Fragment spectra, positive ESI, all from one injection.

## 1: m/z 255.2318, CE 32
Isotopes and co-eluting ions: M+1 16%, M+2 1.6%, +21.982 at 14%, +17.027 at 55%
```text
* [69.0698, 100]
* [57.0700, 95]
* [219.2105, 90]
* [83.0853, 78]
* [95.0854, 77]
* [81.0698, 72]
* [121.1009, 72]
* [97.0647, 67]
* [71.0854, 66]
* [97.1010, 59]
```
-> The ion is C16H31O2+. Likely class: Fatty Acyls. Retention time: 14.8 min.
Fragment ions: 219.2105: C16H27+ (loss of 2 H2O) | 97.1010: C7H13+ | 97.0647: C6H9O+ | 95.0854: C7H11+ | 83.0853: C6H11+ | 81.0698: C6H9+ | 71.0854: C5H11+ | 69.0698: C5H9+ | 57.0700: C4H9+

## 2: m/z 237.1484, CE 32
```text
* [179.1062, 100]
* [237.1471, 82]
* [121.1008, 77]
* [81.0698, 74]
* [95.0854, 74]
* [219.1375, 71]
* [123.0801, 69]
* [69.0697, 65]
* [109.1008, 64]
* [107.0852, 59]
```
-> The ion is C14H21O3+. Retention time: 14.8 min.
Fragment ions: 237.1471: C14H21O3+ (precursor) | 219.1375: C14H19O2+ (loss of H2O) | 179.1062: C11H15O2+ (loss of C3H6O) | 109.1008: C8H13+ | 107.0852: C8H11+ | 95.0854: C7H11+ | 81.0698: C6H9+ | 69.0697: C5H9+

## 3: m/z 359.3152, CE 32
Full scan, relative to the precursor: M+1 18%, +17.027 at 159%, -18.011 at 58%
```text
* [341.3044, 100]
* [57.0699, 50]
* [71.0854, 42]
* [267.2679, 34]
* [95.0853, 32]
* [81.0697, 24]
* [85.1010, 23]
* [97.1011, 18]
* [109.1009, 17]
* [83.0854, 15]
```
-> The ion is C21H43O4+. Likely class: Glycerolipids. Retention time: 14.8 min.
Fragment ions: 341.3044: C21H41O3+ (loss of H2O) | 267.2679: C18H35O+ (loss of C3H8O3) | 109.1009: C8H13+ | 97.1011: C7H13+ | 95.0853: C7H11+ | 85.1010: C6H13+ | 83.0854: C6H11+ | 81.0697: C6H9+ | 71.0854: C5H11+ | 57.0699: C4H9+

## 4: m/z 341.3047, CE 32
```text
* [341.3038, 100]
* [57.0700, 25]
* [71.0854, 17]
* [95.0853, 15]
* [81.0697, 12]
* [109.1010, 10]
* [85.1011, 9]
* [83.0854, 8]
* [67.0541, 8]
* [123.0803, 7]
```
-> The ion is C21H41O3+. May be an in-source fragment. Retention time: 14.8 min.
Fragment ions: 341.3038: C21H41O3+ (precursor) | 109.1010: C8H13+ | 95.0853: C7H11+ | 85.1011: C6H13+ | 83.0854: C6H11+ | 81.0697: C6H9+ | 71.0854: C5H11+ | 67.0541: C5H7+ | 57.0700: C4H9+

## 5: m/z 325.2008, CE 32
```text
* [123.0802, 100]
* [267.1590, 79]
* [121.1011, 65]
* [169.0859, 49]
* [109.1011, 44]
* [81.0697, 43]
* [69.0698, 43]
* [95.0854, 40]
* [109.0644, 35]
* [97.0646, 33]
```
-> The ion is C18H29O5+. Retention time: 14.8 min.
Fragment ions: 267.1590: C15H23O4+ (loss of C3H6O) | 169.0859: C9H13O3+ | 109.1011: C8H13+ | 109.0644: C7H9O+ | 97.0646: C6H9O+ | 95.0854: C7H11+ | 81.0697: C6H9+ | 69.0698: C5H9+

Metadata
Sample origin: Mus musculus
Mass spectrometer: Thermo Q Exactive HF hybrid Orbitrap
Medium: standard chow diet
Material: liver
Project: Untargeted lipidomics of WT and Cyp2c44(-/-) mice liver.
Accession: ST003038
